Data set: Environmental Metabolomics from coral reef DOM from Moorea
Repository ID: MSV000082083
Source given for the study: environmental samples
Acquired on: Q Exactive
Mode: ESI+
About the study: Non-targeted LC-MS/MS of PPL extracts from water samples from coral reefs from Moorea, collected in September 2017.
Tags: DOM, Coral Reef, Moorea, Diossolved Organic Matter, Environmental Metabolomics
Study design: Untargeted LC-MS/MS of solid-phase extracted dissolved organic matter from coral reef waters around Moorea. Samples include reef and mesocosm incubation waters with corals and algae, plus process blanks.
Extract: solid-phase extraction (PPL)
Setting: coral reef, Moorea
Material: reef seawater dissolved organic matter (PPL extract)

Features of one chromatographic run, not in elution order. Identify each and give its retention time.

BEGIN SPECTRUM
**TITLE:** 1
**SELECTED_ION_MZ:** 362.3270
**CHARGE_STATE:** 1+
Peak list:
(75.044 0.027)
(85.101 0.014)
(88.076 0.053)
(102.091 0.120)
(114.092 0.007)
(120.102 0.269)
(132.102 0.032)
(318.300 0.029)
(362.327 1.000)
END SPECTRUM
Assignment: Ion formula C20H44NO4+; adduct and structure open. Confidence 1.00. tR 787 s.
Peak assignments: 362.327: precursor; 318.300: C18H40NO3+; 132.102: C6H14NO2+; 120.102: C5H14NO2+; 102.091: C5H12NO+; 88.076: C4H10NO+; 85.101: C6H13+; 75.044: C3H7O2+

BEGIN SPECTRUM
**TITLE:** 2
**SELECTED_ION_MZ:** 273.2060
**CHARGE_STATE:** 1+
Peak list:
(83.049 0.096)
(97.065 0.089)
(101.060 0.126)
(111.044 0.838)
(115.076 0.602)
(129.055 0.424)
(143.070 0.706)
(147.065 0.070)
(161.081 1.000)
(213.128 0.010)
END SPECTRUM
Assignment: C15H29O4+; most likely C15H28O4 as [M+H]+. No structure assigned. Likely class: Fatty Acyls. Confidence 0.99. tR 826 s.
Peak assignments: 161.081: C7H13O4+; 147.065: C6H11O4+; 143.070: C7H11O3+; 129.055: C6H9O3+; 115.076: C6H11O2+; 111.044: C6H7O2+; 101.060: C5H9O2+; 97.065: C6H9O+; 83.049: C5H7O+

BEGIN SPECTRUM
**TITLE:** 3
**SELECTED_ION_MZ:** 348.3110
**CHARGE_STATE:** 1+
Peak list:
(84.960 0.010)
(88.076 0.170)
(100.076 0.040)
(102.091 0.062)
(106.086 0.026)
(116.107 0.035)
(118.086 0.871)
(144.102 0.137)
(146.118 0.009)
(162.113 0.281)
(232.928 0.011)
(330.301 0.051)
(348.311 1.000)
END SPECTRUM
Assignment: Ion formula C19H42NO4+; adduct and structure open. Likely class: Organooxygen compounds. Confidence 1.00. tR 790 s.
Peak assignments: 348.311: precursor; 330.301: C19H40NO3+; 162.113: C7H16NO3+; 144.102: C7H14NO2+; 118.086: C5H12NO2+; 116.107: C6H14NO+; 102.091: C5H12NO+; 100.076: C5H10NO+; 88.076: C4H10NO+

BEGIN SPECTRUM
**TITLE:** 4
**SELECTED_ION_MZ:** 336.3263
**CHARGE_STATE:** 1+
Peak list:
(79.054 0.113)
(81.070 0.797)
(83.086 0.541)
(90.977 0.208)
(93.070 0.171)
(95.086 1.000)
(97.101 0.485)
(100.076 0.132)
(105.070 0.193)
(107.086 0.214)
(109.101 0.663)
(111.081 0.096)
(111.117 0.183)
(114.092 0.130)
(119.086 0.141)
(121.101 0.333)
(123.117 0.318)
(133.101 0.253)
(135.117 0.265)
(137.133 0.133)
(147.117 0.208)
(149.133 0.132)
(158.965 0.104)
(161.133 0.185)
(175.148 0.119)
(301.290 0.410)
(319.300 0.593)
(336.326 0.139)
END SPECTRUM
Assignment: C22H42NO+; most likely C22H41NO as [M+H]+. No structure assigned. Confidence 0.95. tR 733 s.
Peak assignments: 336.326: precursor; 319.300: C22H39O+; 301.290: C22H37+; 175.148: C13H19+; 161.133: C12H17+; 149.133: C11H17+; 147.117: C11H15+; 137.133: C10H17+; 135.117: C10H15+; 133.101: C10H13+; 123.117: C9H15+; 121.101: C9H13+; 119.086: C9H11+; 114.092: C6H12NO+; 111.117: C8H15+; 111.081: C7H11O+; 109.101: C8H13+; 107.086: C8H11+; 105.070: C8H9+; 100.076: C5H10NO+; 97.101: C7H13+; 95.086: C7H11+; 93.070: C7H9+; 83.086: C6H11+; 81.070: C6H9+; 79.054: C6H7+

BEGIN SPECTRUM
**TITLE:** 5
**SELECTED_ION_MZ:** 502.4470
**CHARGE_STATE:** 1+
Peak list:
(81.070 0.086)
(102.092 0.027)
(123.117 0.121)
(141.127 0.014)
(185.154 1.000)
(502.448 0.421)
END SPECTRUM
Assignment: Level 4: C29H56O5 | [M+NH4]+. tR 738 s.
Peak assignments: 502.448: precursor; 185.154: C11H21O2+; 123.117: C9H15+; 81.070: C6H9+

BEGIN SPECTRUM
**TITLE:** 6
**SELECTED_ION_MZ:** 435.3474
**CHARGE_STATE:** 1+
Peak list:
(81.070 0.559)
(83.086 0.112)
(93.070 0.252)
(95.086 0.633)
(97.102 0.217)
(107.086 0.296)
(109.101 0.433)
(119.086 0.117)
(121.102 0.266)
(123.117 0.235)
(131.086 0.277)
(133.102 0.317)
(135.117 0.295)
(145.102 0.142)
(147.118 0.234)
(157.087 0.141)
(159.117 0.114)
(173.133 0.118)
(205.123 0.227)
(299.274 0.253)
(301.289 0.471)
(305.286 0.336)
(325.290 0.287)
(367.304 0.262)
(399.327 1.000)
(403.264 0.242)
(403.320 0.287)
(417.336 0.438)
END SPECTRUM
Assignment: Ion formula C27H47O4+; adduct and structure open. Confidence 1.00. tR 724 s.
Peak assignments: 417.336: C27H45O3+; 403.320: C26H43O3+; 399.327: C27H43O2+; 325.290: C24H37+; 301.289: C22H37+; 299.274: C22H35+; 205.123: C13H17O2+; 173.133: C13H17+; 159.117: C12H15+; 157.087: C8H13O3+; 147.118: C11H15+; 145.102: C11H13+; 135.117: C10H15+; 133.102: C10H13+; 131.086: C10H11+; 123.117: C9H15+; 121.102: C9H13+; 119.086: C9H11+; 109.101: C8H13+; 107.086: C8H11+; 97.102: C7H13+; 95.086: C7H11+; 93.070: C7H9+; 83.086: C6H11+; 81.070: C6H9+

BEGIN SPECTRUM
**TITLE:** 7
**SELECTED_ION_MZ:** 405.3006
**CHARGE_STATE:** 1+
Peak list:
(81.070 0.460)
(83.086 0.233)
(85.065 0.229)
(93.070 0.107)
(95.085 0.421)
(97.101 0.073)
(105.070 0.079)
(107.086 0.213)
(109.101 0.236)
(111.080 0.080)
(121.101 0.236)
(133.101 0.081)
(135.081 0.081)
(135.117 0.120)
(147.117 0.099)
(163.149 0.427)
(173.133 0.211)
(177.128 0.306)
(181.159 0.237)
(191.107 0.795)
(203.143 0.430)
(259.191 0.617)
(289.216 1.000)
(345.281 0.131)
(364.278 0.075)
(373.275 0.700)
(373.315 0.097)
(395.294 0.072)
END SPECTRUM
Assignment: Ion formula C25H41O4+; adduct and structure open. Confidence 0.97. tR 714 s.
Peak assignments: 373.275: C24H37O3+; 289.216: C19H29O2+; 259.191: C14H27O4+; 203.143: C14H19O+; 191.107: C12H15O2+; 181.159: C12H21O+; 177.128: C12H17O+; 173.133: C13H17+; 163.149: C12H19+; 147.117: C11H15+; 135.117: C10H15+; 135.081: C9H11O+; 133.101: C10H13+; 121.101: C9H13+; 111.080: C7H11O+; 109.101: C8H13+; 107.086: C8H11+; 105.070: C8H9+; 97.101: C7H13+; 95.085: C7H11+; 93.070: C7H9+; 85.065: C5H9O+; 83.086: C6H11+; 81.070: C6H9+

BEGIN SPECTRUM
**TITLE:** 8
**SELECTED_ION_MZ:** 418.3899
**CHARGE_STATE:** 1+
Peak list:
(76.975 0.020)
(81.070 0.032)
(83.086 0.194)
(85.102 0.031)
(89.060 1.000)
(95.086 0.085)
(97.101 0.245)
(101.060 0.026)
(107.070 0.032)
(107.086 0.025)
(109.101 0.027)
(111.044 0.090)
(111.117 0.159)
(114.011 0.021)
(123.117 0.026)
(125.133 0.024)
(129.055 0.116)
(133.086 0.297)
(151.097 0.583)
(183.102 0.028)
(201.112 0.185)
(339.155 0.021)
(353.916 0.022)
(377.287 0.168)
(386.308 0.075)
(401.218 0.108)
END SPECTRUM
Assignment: C24H52NO4+; most likely C24H48O4 as [M+NH4]+. No structure assigned. Confidence 0.95. tR 717 s.
Peak assignments: 151.097: C6H15O4+; 129.055: C6H9O3+; 111.117: C8H15+; 111.044: C6H7O2+; 97.101: C7H13+; 95.086: C7H11+; 83.086: C6H11+
Candidates for C24H48O4 [M+NH4]+, with the chance of each: 44% 2-[2-[2-[(Z)-octadec-9-enoxy]ethoxy]ethoxy]ethanol, CCCCCCCCC=CCCCCCCCCOCCOCCOCCO; 56% not listed

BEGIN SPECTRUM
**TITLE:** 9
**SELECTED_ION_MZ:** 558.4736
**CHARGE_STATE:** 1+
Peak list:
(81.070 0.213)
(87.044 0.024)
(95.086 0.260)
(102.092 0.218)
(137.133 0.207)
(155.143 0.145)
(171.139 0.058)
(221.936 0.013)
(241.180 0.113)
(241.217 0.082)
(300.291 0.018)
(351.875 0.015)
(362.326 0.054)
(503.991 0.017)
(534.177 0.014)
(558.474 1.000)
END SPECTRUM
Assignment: Ion formula probably C32H64NO6+. Confidence 0.79. tR 779 s.
Peak assignments: 558.474: precursor; 362.326: C20H44NO4+; 300.291: C18H38NO2+; 241.217: C15H29O2+; 241.180: C14H25O3+; 171.139: C10H19O2+; 155.143: C10H19O+; 137.133: C10H17+; 102.092: C5H12NO+; 95.086: C7H11+; 87.044: C4H7O2+; 81.070: C6H9+

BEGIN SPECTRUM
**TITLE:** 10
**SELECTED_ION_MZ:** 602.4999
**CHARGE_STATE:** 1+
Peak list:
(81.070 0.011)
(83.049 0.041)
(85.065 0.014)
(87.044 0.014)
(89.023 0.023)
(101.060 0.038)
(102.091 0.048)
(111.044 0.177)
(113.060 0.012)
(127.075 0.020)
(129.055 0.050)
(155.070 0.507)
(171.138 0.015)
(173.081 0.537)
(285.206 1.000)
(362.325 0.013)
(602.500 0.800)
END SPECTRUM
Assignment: Precursor ion composition C34H68NO7+; no structure assigned. tR 782 s.
Peak assignments: 602.500: precursor; 285.206: C16H29O4+; 173.081: C8H13O4+; 155.070: C8H11O3+; 129.055: C6H9O3+; 111.044: C6H7O2+; 83.049: C5H7O+

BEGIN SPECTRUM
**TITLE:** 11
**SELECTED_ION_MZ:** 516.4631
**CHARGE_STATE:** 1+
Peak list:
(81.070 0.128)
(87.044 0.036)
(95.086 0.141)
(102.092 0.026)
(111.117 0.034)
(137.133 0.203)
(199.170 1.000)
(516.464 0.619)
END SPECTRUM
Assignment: The ion is best explained as C30H62NO5+. tR 782 s.
Peak assignments: 516.464: precursor; 199.170: C12H23O2+; 137.133: C10H17+; 95.086: C7H11+; 81.070: C6H9+

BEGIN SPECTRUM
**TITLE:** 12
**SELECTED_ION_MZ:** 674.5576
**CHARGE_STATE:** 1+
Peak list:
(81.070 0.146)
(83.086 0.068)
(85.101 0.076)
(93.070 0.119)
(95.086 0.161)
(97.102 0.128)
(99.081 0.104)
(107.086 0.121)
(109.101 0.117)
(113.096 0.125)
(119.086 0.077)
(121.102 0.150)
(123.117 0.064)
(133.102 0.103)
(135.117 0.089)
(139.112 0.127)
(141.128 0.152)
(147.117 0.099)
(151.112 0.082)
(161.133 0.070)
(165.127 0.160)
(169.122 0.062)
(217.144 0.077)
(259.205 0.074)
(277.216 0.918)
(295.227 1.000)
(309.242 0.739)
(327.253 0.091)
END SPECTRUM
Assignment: C38H76NO8+; most likely C38H72O8 as [M+NH4]+. No structure assigned. Confidence 0.97. tR 718 s.
Peak assignments: 327.253: C19H35O4+; 309.242: C19H33O3+; 295.227: C18H31O3+; 277.216: C18H29O2+; 259.205: C18H27O+; 217.144: C11H21O4+; 169.122: C10H17O2+; 165.127: C11H17O+; 161.133: C12H17+; 151.112: C10H15O+; 147.117: C11H15+; 141.128: C9H17O+; 139.112: C9H15O+; 135.117: C10H15+; 133.102: C10H13+; 123.117: C9H15+; 121.102: C9H13+; 119.086: C9H11+; 113.096: C7H13O+; 109.101: C8H13+; 107.086: C8H11+; 99.081: C6H11O+; 97.102: C7H13+; 95.086: C7H11+; 93.070: C7H9+; 85.101: C6H13+; 83.086: C6H11+; 81.070: C6H9+

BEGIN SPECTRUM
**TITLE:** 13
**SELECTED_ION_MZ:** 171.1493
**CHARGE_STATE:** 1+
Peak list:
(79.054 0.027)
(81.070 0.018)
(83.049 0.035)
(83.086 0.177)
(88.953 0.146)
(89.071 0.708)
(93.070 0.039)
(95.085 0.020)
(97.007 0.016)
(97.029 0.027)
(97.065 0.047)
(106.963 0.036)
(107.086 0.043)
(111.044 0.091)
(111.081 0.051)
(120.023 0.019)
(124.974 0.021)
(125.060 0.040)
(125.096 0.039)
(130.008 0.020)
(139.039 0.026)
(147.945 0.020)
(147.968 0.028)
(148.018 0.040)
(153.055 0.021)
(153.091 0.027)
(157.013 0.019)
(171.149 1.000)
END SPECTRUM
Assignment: C9H19N2O+; most likely C9H18N2O as [M+H]+. No structure assigned. Confidence 0.96. tR 825 s.
Peak assignments: 171.149: precursor; 125.096: C8H13O+; 111.081: C7H11O+; 107.086: C8H11+; 97.065: C6H9O+; 93.070: C7H9+; 89.071: C3H9N2O+; 83.086: C6H11+; 83.049: C5H7O+
